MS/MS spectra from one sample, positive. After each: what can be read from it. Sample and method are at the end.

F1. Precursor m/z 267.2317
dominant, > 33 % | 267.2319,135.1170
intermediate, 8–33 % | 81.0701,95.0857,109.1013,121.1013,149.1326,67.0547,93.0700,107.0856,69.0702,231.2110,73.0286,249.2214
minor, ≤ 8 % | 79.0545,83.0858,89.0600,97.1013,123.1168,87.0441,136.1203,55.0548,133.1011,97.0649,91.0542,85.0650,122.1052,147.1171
The ion is C17H31O2+. tR 4.3 min.
Assigned peaks: m/z 55.0548 C4H7+; m/z 67.0547 C5H7+; m/z 69.0702 C5H9+; m/z 73.0286 C3H5O2+; m/z 79.0545 C6H7+; m/z 81.0701 C6H9+; m/z 83.0858 C6H11+; m/z 85.0650 C5H9O+; m/z 87.0441 C4H7O2+; m/z 91.0542 C7H7+; m/z 93.0700 C7H9+; m/z 95.0857 C7H11+; m/z 97.0649 C6H9O+; m/z 97.1013 C7H13+; m/z 107.0856 C8H11+; m/z 109.1013 C8H13+; m/z 121.1013 C9H13+; m/z 123.1168 C9H15+; m/z 133.1011 C10H13+; m/z 135.1170 C10H15+; m/z 149.1326 C11H17+; m/z 231.2110 C17H27+ loss of 2 H2O; m/z 249.2214 C17H29O+ loss of H2O; m/z 267.2319 C17H31O2+ (precursor)

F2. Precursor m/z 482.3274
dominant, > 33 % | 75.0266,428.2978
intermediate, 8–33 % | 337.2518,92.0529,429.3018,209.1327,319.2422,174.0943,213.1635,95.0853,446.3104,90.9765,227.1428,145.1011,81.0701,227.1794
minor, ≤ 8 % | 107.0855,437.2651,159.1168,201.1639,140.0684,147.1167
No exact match. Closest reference: Met-CA, CSCCC(NC(=O)CCC(C)C1CCC2C3C(O)CC4CC(O)CCC4(C)C3CC(O)C12C)C(=O)O ([M+H]+ 540.3353), shifted by -58.0055 (-C2H2O2). (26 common, 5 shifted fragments) Likely C27H47NO4S, observed as [M+H]+. The scaffold is a hypothesis. tR 4.5 min.
Assigned peaks: m/z 75.0266 C3H7S+; m/z 92.0529 C3H10NS+; m/z 95.0853 C7H11+; m/z 107.0855 C8H11+; m/z 145.1011 C11H13+; m/z 147.1167 C11H15+; m/z 159.1168 C12H15+; m/z 174.0943 C8H16NOS+; m/z 201.1639 C15H21+; m/z 209.1327 C16H17+; m/z 213.1635 C16H21+; m/z 227.1428 C16H19O+; m/z 227.1794 C17H23+; m/z 319.2422 C24H31+; m/z 337.2518 C24H33O+; m/z 428.2978 C27H42NOS+ loss of 3 H2O; m/z 446.3104 C27H44NO2S+ loss of 2 H2O

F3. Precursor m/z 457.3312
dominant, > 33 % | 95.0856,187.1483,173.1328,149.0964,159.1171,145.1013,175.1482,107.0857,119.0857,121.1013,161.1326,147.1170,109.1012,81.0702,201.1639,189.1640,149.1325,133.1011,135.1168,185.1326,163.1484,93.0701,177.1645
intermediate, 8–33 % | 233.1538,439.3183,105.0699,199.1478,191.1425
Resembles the [M+H-H2O]+ spectrum of Asiatic Acid (CC1CCC2(C(=O)O)CCC3(C)C(=CCC4C5(C)CC(O)C(O)C(C)(CO)C5CCC43C)C2C1C, m/z 471.3469); the precursor differs by -CH2. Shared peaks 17, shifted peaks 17. Ion formula C29H45O4+. The scaffold is a hypothesis. tR 4.3 min.
Assigned peaks: m/z 81.0702 C6H9+; m/z 93.0701 C7H9+; m/z 95.0856 C7H11+; m/z 105.0699 C8H9+; m/z 107.0857 C8H11+; m/z 109.1012 C8H13+; m/z 119.0857 C9H11+; m/z 121.1013 C9H13+; m/z 133.1011 C10H13+; m/z 135.1168 C10H15+; m/z 145.1013 C11H13+; m/z 147.1170 C11H15+; m/z 149.1325 C11H17+; m/z 159.1171 C12H15+; m/z 161.1326 C12H17+; m/z 163.1484 C12H19+; m/z 173.1328 C13H17+; m/z 175.1482 C13H19+; m/z 177.1645 C13H21+; m/z 185.1326 C14H17+; m/z 187.1483 C14H19+; m/z 189.1640 C14H21+; m/z 191.1425 C13H19O+; m/z 199.1478 C15H19+; m/z 201.1639 C15H21+; m/z 233.1538 C15H21O2+

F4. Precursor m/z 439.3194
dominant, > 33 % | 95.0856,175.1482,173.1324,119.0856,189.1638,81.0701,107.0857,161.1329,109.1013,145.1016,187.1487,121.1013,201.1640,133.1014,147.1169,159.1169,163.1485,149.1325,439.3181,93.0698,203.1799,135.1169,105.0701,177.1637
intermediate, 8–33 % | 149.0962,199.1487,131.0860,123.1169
The ion is C29H43O3+. tR 4.4 min.
Assigned peaks: m/z 81.0701 C6H9+; m/z 93.0698 C7H9+; m/z 95.0856 C7H11+; m/z 105.0701 C8H9+; m/z 107.0857 C8H11+; m/z 109.1013 C8H13+; m/z 119.0856 C9H11+; m/z 121.1013 C9H13+; m/z 123.1169 C9H15+; m/z 131.0860 C10H11+; m/z 133.1014 C10H13+; m/z 135.1169 C10H15+; m/z 145.1016 C11H13+; m/z 147.1169 C11H15+; m/z 149.0962 C10H13O+; m/z 149.1325 C11H17+; m/z 159.1169 C12H15+; m/z 161.1329 C12H17+; m/z 163.1485 C12H19+; m/z 173.1324 C13H17+; m/z 175.1482 C13H19+; m/z 177.1637 C13H21+; m/z 187.1487 C14H19+; m/z 189.1638 C14H21+; m/z 199.1487 C15H19+; m/z 201.1640 C15H21+; m/z 203.1799 C15H23+; m/z 439.3181 C29H43O3+ (precursor)

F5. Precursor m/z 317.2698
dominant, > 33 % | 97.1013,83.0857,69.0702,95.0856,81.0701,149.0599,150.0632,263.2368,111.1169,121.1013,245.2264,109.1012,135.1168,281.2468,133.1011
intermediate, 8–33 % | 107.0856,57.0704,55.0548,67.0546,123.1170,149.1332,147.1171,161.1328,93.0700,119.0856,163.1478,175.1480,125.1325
Likely formula C18H36O4 ([M+H]+, ion C18H37O4+). tR 4.5 min.
Assigned peaks: m/z 55.0548 C4H7+; m/z 57.0704 C4H9+; m/z 67.0546 C5H7+; m/z 69.0702 C5H9+; m/z 81.0701 C6H9+; m/z 83.0857 C6H11+; m/z 93.0700 C7H9+; m/z 95.0856 C7H11+; m/z 97.1013 C7H13+; m/z 107.0856 C8H11+; m/z 109.1012 C8H13+; m/z 111.1169 C8H15+; m/z 119.0856 C9H11+; m/z 121.1013 C9H13+; m/z 123.1170 C9H15+; m/z 125.1325 C9H17+; m/z 133.1011 C10H13+; m/z 135.1168 C10H15+; m/z 147.1171 C11H15+; m/z 149.1332 C11H17+; m/z 161.1328 C12H17+; m/z 163.1478 C12H19+; m/z 245.2264 C18H29+ loss of H8O4; m/z 263.2368 C18H31O+ loss of 3 H2O; m/z 281.2468 C18H33O2+ loss of 2 H2O

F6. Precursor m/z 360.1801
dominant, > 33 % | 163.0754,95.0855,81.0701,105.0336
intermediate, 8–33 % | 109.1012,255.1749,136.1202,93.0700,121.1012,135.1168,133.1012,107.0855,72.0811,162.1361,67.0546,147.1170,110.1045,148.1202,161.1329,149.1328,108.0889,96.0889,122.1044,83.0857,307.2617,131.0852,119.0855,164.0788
Likely formula C20H22O5 ([M+NH4]+, ion C20H26NO5+). tR 4.5 min.
Assigned peaks: m/z 67.0546 C5H7+; m/z 81.0701 C6H9+; m/z 83.0857 C6H11+; m/z 93.0700 C7H9+; m/z 95.0855 C7H11+; m/z 105.0336 C7H5O+; m/z 107.0855 C8H11+; m/z 109.1012 C8H13+; m/z 119.0855 C9H11+; m/z 121.1012 C9H13+; m/z 131.0852 C10H11+; m/z 133.1012 C10H13+; m/z 135.1168 C10H15+; m/z 147.1170 C11H15+; m/z 149.1328 C11H17+; m/z 161.1329 C12H17+; m/z 163.0754 C10H11O2+; m/z 255.1749 C18H23O+
Chance of each structure for C20H22O5 [M+NH4]+: Di(propylene glycol) dibenzoate, CC(COCC(C)OC(=O)c1ccccc1)OC(=O)c1ccccc1 0.30; 2-(2-benzoyloxypropoxy)propyl benzoate, CC(COC(=O)c1ccccc1)OCC(C)OC(=O)c1ccccc1 0.15; 2-(1-benzoyloxypropan-2-yloxy)propyl benzoate, CC(COC(=O)c1ccccc1)OC(C)COC(=O)c1ccccc1 0.06; 3-(3-benzoyloxypropoxy)propyl benzoate, O=C(OCCCOCCCOC(=O)c1ccccc1)c1ccccc1 0.05; none of these 0.44

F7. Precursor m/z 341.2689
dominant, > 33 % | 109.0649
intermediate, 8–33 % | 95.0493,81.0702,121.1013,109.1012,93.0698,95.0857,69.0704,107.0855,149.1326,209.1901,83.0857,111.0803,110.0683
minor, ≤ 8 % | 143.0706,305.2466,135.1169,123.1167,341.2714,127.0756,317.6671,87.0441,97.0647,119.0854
The ion is C20H37O4+. tR 4.3 min.
Assigned peaks: m/z 69.0704 C5H9+; m/z 81.0702 C6H9+; m/z 83.0857 C6H11+; m/z 87.0441 C4H7O2+; m/z 93.0698 C7H9+; m/z 95.0493 C6H7O+; m/z 95.0857 C7H11+; m/z 97.0647 C6H9O+; m/z 107.0855 C8H11+; m/z 109.0649 C7H9O+; m/z 109.1012 C8H13+; m/z 111.0803 C7H11O+; m/z 119.0854 C9H11+; m/z 121.1013 C9H13+; m/z 123.1167 C9H15+; m/z 127.0756 C7H11O2+; m/z 135.1169 C10H15+; m/z 143.0706 C7H11O3+; m/z 149.1326 C11H17+; m/z 209.1901 C14H25O+; m/z 305.2466 C20H33O2+ loss of 2 H2O; m/z 341.2714 C20H37O4+ (precursor)

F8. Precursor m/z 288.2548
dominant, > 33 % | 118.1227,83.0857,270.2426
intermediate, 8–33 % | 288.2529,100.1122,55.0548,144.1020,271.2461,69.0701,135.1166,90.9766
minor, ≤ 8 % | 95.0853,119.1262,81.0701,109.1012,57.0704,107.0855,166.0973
Likely formula C16H33NO3 ([M+H]+, ion C16H34NO3+). Likely class: Fatty Acyls. tR 4.5 min.
Assigned peaks: m/z 55.0548 C4H7+; m/z 57.0704 C4H9+; m/z 69.0701 C5H9+; m/z 81.0701 C6H9+; m/z 83.0857 C6H11+; m/z 95.0853 C7H11+; m/z 100.1122 C6H14N+; m/z 107.0855 C8H11+; m/z 109.1012 C8H13+; m/z 118.1227 C6H16NO+; m/z 135.1166 C10H15+; m/z 144.1020 C7H14NO2+; m/z 270.2426 C16H32NO2+ loss of H2O; m/z 288.2529 C16H34NO3+ (precursor)

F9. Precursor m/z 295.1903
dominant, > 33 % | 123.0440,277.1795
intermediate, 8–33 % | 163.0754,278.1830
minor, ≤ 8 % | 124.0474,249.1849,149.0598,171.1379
Likely formula C17H26O4 ([M+H]+, ion C17H27O4+). tR 4.4 min.
Assigned peaks: m/z 123.0440 C7H7O2+; m/z 149.0598 C9H9O2+; m/z 163.0754 C10H11O2+; m/z 171.1379 C10H19O2+; m/z 249.1849 C16H25O2+ loss of CH2O2; m/z 277.1795 C17H25O3+ loss of H2O
Chance of each structure for C17H26O4 [M+H]+: O=C(O)CCCCCCCCCCc1cc(O)cc(O)c1 (in silico) 0.20; 11-(3,4-dihydroxyphenyl)undecanoic acid, O=C(O)CCCCCCCCCCc1ccc(O)c(O)c1 0.04; none of these 0.76

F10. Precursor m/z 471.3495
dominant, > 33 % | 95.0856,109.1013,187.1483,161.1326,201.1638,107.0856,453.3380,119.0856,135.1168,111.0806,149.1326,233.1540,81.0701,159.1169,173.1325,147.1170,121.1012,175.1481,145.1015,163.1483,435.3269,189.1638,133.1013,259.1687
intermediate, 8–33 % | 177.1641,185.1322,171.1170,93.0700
Likely formula C30H46O4 ([M+H]+, ion C30H47O4+). tR 4.5 min.
Assigned peaks: m/z 81.0701 C6H9+; m/z 93.0700 C7H9+; m/z 95.0856 C7H11+; m/z 107.0856 C8H11+; m/z 109.1013 C8H13+; m/z 111.0806 C7H11O+; m/z 119.0856 C9H11+; m/z 121.1012 C9H13+; m/z 133.1013 C10H13+; m/z 135.1168 C10H15+; m/z 145.1015 C11H13+; m/z 147.1170 C11H15+; m/z 149.1326 C11H17+; m/z 159.1169 C12H15+; m/z 161.1326 C12H17+; m/z 163.1483 C12H19+; m/z 171.1170 C13H15+; m/z 173.1325 C13H17+; m/z 175.1481 C13H19+; m/z 177.1641 C13H21+; m/z 185.1322 C14H17+; m/z 187.1483 C14H19+; m/z 189.1638 C14H21+; m/z 201.1638 C15H21+; m/z 233.1540 C15H21O2+; m/z 259.1687 C17H23O2+; m/z 435.3269 C30H43O2+ loss of 2 H2O; m/z 453.3380 C30H45O3+ loss of H2O

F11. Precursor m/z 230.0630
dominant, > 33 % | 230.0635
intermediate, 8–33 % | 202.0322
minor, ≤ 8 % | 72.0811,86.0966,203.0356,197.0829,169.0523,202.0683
Likely formula C13H11NOS ([M+H]+, ion C13H12NOS+). tR 4.6 min.
Assigned peaks: m/z 202.0322 C11H8NOS+ loss of C2H4; m/z 202.0683 C12H12NS+ loss of CO; m/z 230.0635 C13H12NOS+ (precursor)
Chance of each structure for C13H11NOS [M+H]+: CCN1C(=O)c2cccc3c(S)ccc1c23 (in silico) 0.20; none of these 0.80

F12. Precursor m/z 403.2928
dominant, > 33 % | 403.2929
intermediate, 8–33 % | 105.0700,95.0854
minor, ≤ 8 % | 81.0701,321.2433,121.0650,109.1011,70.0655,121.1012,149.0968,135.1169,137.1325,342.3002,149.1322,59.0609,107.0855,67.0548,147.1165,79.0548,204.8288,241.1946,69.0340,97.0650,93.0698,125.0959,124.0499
The ion is C22H40N2NaO3+. This ion alone may not settle the call. tR 4.4 min.
Assigned peaks: m/z 59.0609 C2H7N2+; m/z 67.0548 C5H7+; m/z 69.0340 C4H5O+; m/z 70.0655 C4H8N+; m/z 79.0548 C6H7+; m/z 81.0701 C6H9+; m/z 93.0698 C7H9+; m/z 95.0854 C7H11+; m/z 97.0650 C6H9O+; m/z 105.0700 C8H9+; m/z 107.0855 C8H11+; m/z 109.1011 C8H13+; m/z 121.0650 C8H9O+; m/z 121.1012 C9H13+; m/z 125.0959 C8H13O+; m/z 135.1169 C10H15+; m/z 137.1325 C10H17+; m/z 147.1165 C11H15+; m/z 149.0968 C10H13O+; m/z 149.1322 C11H17+; m/z 321.2433 C20H33O3+ loss of C2H7N2Na; m/z 403.2929 C22H40N2NaO3+ (precursor)

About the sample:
Organism: Mus musculus
Instrument: Q Exactive
This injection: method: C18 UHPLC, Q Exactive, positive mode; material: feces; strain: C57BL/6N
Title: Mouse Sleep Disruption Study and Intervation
